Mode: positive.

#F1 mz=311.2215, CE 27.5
293.2108:43 275.2008:100[C18H27O2+ (2 H2O lost)] 257.1902:15[C18H25O+ (3 H2O lost)] 147.1166:13[C11H15+] 137.0963:32[C9H13O+] 135.1172:10[C10H15+] 133.1016:11[C10H13+] 125.0962:10[C8H13O+] 121.1013:11[C9H13+] 119.0858:14[C9H11+] 109.1016:26[C8H13+] 109.0651:12[C7H9O+] 107.0861:16[C8H11+] 105.0705:17[C8H9+] 97.1016:11[C7H13+] 97.0652:11[C6H9O+] 95.0863:25[C7H11+] 95.0496:15[C6H7O+] 93.0705:29[C7H9+] 91.0549:14[C7H7+] 83.0863:18[C6H11+] 81.0706:43[C6H9+] 81.0341:19[C5H5O+] 79.0550:24[C6H7+] 69.0708:36[C5H9+] 67.0551:45[C5H7+] 57.0343:12[C3H5O+] 55.0551:38[C4H7+]
Annotation: The ion is C18H31O4+.

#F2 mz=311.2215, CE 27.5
294.2148:4 293.2110:100[C18H29O3+ (H2O lost)] 275.2008:6[C18H27O2+ (2 H2O lost)] 121.0652:4 107.0860:3 99.0811:5[C6H11O+] 95.0861:6[C7H11+] 91.0550:3 83.0862:3 81.0706:5[C6H9+] 79.0550:4 71.0863:12[C5H11+] 69.9804:7 67.0550:7[C5H7+] 55.0550:7[C4H7+]
Annotation: The ion is C18H31O4+.

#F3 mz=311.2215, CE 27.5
293.2112:76[C18H29O3+ (H2O lost)] 275.2005:41[C18H27O2+ (2 H2O lost)] 237.1484:47[C14H21O3+ (C4H10O lost)] 215.1055:24 215.0699:80 214.0625:35 169.0648:20 141.0698:41[C11H9+] 137.0598:36[C8H9O2+] 131.0858:26[C10H11+] 123.0807:26[C8H11O+] 121.1015:21[C9H13+] 119.0858:23[C9H11+] 111.0444:23[C6H7O2+] 109.1015:29[C8H13+] 107.0860:32[C8H11+] 105.0703:24[C8H9+] 97.0653:100[C6H9O+] 95.0861:46[C7H11+] 95.0497:54[C6H7O+] 93.0704:47[C7H9+] 91.0548:32[C7H7+] 83.0498:25[C5H7O+] 81.0706:52[C6H9+] 79.0550:51[C6H7+] 69.0707:60[C5H9+] 67.0551:58[C5H7+] 55.0551:34[C4H7+]
Annotation: The ion is C18H31O4+. Likely class: Fatty Acyls.

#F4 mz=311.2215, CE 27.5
311.2217:18[C18H31O4+ (precursor)] 293.2111:100[C18H29O3+ (H2O lost)] 275.2005:56[C18H27O2+ (2 H2O lost)] 237.1485:85[C14H21O3+ (C4H10O lost)] 177.1276:11[C12H17O+] 159.1172:11[C12H15+] 135.0806:19[C9H11O+] 133.1013:13[C10H13+] 131.0854:12[C10H11+] 121.1014:19[C9H13+] 121.0650:11[C8H9O+] 111.0445:30[C6H7O2+] 107.0858:17[C8H11+] 105.0702:13[C8H9+] 99.0447:10[C5H7O2+] 97.0653:10[C6H9O+] 95.0859:17[C7H11+] 95.0497:73[C6H7O+] 93.0703:27[C7H9+] 91.0546:14[C7H7+] 83.0498:18[C5H7O+] 81.0706:41[C6H9+] 81.0341:11[C5H5O+] 79.0549:24[C6H7+] 69.0707:37[C5H9+] 67.0552:28[C5H7+] 55.0552:23[C4H7+] 55.0186:10[C3H3O+]
Annotation: The ion is C18H31O4+.

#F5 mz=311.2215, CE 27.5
293.2109:94[C18H29O3+ (H2O lost)] 275.2005:83[C18H27O2+ (2 H2O lost)] 189.1121:15[C9H17O4+] 173.1171:22[C9H17O3+] 137.0962:86[C9H13O+] 133.1013:24[C10H13+] 131.0855:18[C10H11+] 125.0964:25[C8H13O+] 119.0858:35[C9H11+] 117.0704:15[C9H9+] 109.1016:49[C8H13+] 107.0860:27[C8H11+] 107.0495:16[C7H7O+] 105.0703:41[C8H9+] 97.1016:32[C7H13+] 95.0861:54[C7H11+] 95.0497:44[C6H7O+] 93.0704:48[C7H9+] 91.0548:58[C7H7+] 83.0862:29[C6H11+] 81.0705:61[C6H9+] 81.0342:72[C5H5O+] 79.0549:43[C6H7+] 69.0707:25[C5H9+] 67.0550:100[C5H7+] 57.0708:18[C4H9+] 55.0551:64[C4H7+] 53.0395:24[C4H5+]
Annotation: The ion is C18H31O4+.

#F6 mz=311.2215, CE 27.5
293.2110:78[C18H29O3+ (H2O lost)] 275.2010:69[C18H27O2+ (2 H2O lost)] 257.1894:22 181.1223:21[C11H17O2+] 177.1273:36[C12H17O+] 159.1169:28[C12H15+] 155.1065:25[C9H15O2+] 151.1117:46[C10H15O+] 137.0964:39[C9H13O+] 135.0805:25[C9H11O+] 125.0963:91[C8H13O+] 121.1013:21[C9H13+] 119.0858:41[C9H11+] 109.1016:42[C8H13+] 107.0859:26[C8H11+] 107.0492:27[C7H7O+] 105.0701:23[C8H9+] 95.0860:100[C7H11+] 95.0497:34[C6H7O+] 93.0703:49[C7H9+] 91.0549:41[C7H7+] 81.0705:69[C6H9+] 79.0550:49[C6H7+] 71.0862:28[C5H11+] 69.0707:32[C5H9+] 67.0551:97[C5H7+] 55.0551:58[C4H7+] 55.0188:76[C3H3O+]
Annotation: The ion is C18H31O4+.

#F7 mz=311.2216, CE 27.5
293.2111:37[C18H29O3+ (H2O lost)] 275.2003:11[C18H27O2+ (2 H2O lost)] 215.0702:19 173.1175:61[C9H17O3+] 155.1066:15[C9H15O2+] 151.1119:11[C10H15O+] 141.0701:9[C11H9+] 139.1119:16[C9H15O+] 135.1169:8[C10H15+] 121.1014:12[C9H13+] 119.0858:13[C9H11+] 109.1016:74[C8H13+] 107.0860:11[C8H11+] 99.0811:14[C6H11O+] 97.0653:12[C6H9O+] 95.0861:74[C7H11+] 95.0498:8[C6H7O+] 93.0705:28[C7H9+] 91.0548:15[C7H7+] 83.0861:12[C6H11+] 83.0498:10[C5H7O+] 81.0706:30[C6H9+] 79.0549:18[C6H7+] 71.0863:17[C5H11+] 71.0499:17[C4H7O+] 69.0707:12[C5H9+] 67.0551:100[C5H7+] 55.0551:20[C4H7+]
Annotation: The ion is C18H31O4+.

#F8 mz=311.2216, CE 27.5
311.2217:33[C18H31O4+ (precursor)] 293.2110:100[C18H29O3+ (H2O lost)] 275.2003:30[C18H27O2+ (2 H2O lost)] 265.2159:22 177.1277:19[C12H17O+] 173.1174:36[C9H17O3+] 155.1067:39[C9H15O2+] 151.1119:35[C10H15O+] 139.1117:56[C9H15O+] 137.0963:18[C9H13O+] 133.1014:13[C10H13+] 119.0857:19[C9H11+] 109.1016:69[C8H13+] 107.0859:13[C8H11+] 99.0810:37[C6H11O+] 95.0861:60[C7H11+] 95.0497:18[C6H7O+] 93.0705:31[C7H9+] 91.0548:28[C7H7+] 83.0863:13[C6H11+] 83.0498:22[C5H7O+] 81.0706:34[C6H9+] 79.0548:27[C6H7+] 71.0863:60[C5H11+] 71.0499:15[C4H7O+] 69.0707:16[C5H9+] 67.0551:83[C5H7+] 55.0551:35[C4H7+]
Annotation: The ion is C18H31O4+.

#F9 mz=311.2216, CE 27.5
293.2109:100[C18H29O3+ (H2O lost)] 275.2008:7[C18H27O2+ (2 H2O lost)] 237.1117:5 209.1169:5[C12H17O3+] 189.1123:4[C9H17O4+] 125.0962:7[C8H13O+] 121.0650:7[C8H9O+] 107.0860:5[C8H11+] 99.0809:7[C6H11O+] 97.1017:10[C7H13+] 95.0861:5[C7H11+] 95.0497:3 93.0704:5[C7H9+] 83.0862:6[C6H11+] 81.0705:8[C6H9+] 79.0549:5[C6H7+] 71.0863:11[C5H11+] 69.0707:5[C5H9+] 67.0550:9[C5H7+] 55.0551:13[C4H7+]
Annotation: The ion is C18H31O4+.

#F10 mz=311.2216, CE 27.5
293.2110:28[C18H29O3+ (H2O lost)] 275.2007:21[C18H27O2+ (2 H2O lost)] 177.1277:8[C12H17O+] 151.1124:9[C10H15O+] 137.0964:10[C9H13O+] 135.1168:12[C10H15+] 125.0963:25[C8H13O+] 121.1014:18[C9H13+] 119.0860:11[C9H11+] 111.1172:16[C8H15+] 109.1015:15[C8H13+] 107.0859:15[C8H11+] 97.1017:59[C7H13+] 97.0654:12[C6H9O+] 95.0861:31[C7H11+] 93.0704:28[C7H9+] 91.0550:13[C7H7+] 85.1019:11[C6H13+] 83.0862:81[C6H11+] 81.0706:37[C6H9+] 79.0549:22[C6H7+] 71.0863:28[C5H11+] 69.0707:96[C5H9+] 67.0551:36[C5H7+] 57.0708:40[C4H9+] 57.0344:32[C3H5O+] 55.0551:100[C4H7+] 55.0187:25[C3H3O+]
Annotation: The ion is C18H31O4+.

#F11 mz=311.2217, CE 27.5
293.2103:85 275.2006:58[C18H27O2+ (2 H2O lost)] 237.1121:47 209.1171:57[C12H17O3+] 163.1117:22[C11H15O+] 145.1015:18[C11H13+] 139.1117:21[C9H15O+] 125.0963:44[C8H13O+] 121.1015:27[C9H13+] 119.0860:25[C9H11+] 113.0598:22[C6H9O2+] 109.1016:31[C8H13+] 107.0858:39[C8H11+] 105.0703:25[C8H9+] 97.0653:100[C6H9O+] 95.0861:50[C7H11+] 93.0704:62[C7H9+] 91.0548:31[C7H7+] 83.0862:22[C6H11+] 83.0498:61[C5H7O+] 81.0706:49[C6H9+] 79.0549:58[C6H7+] 71.0499:22[C4H7O+] 69.0706:49[C5H9+] 67.0550:63[C5H7+] 57.0708:27[C4H9+] 55.0551:36[C4H7+] 55.0187:67[C3H3O+]
Annotation: The ion is C18H31O4+.

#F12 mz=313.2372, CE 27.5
295.2204:40 277.2164:40[C18H29O2+ (2 H2O lost)] 139.1118:100[C9H15O+] 133.1016:13[C10H13+] 123.0806:11[C8H11O+] 121.1015:20[C9H13+] 119.0858:19[C9H11+] 109.1017:27[C8H13+] 109.0648:13[C7H9O+] 107.0863:25[C8H11+] 105.0702:18[C8H9+] 97.1016:18[C7H13+] 97.0654:31[C6H9O+] 95.0861:39[C7H11+] 95.0497:14[C6H7O+] 93.0705:42[C7H9+] 91.0547:19[C7H7+] 83.0861:20[C6H11+] 83.0497:23[C5H7O+] 81.0705:57[C6H9+] 79.0550:44[C6H7+] 71.0862:15[C5H11+] 69.0706:84[C5H9+] 67.0551:67[C5H7+] 57.0707:20[C4H9+] 57.0343:13[C3H5O+] 55.0551:44[C4H7+] 55.0188:61[C3H3O+]
Annotation: The ion is C18H33O4+.

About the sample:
Study organism: Hydrangea macrophylla
Instrument: Q Exactive
Title: Reference metabolome of Hydrangea macrophylla, several tissues, redundant spectra removed
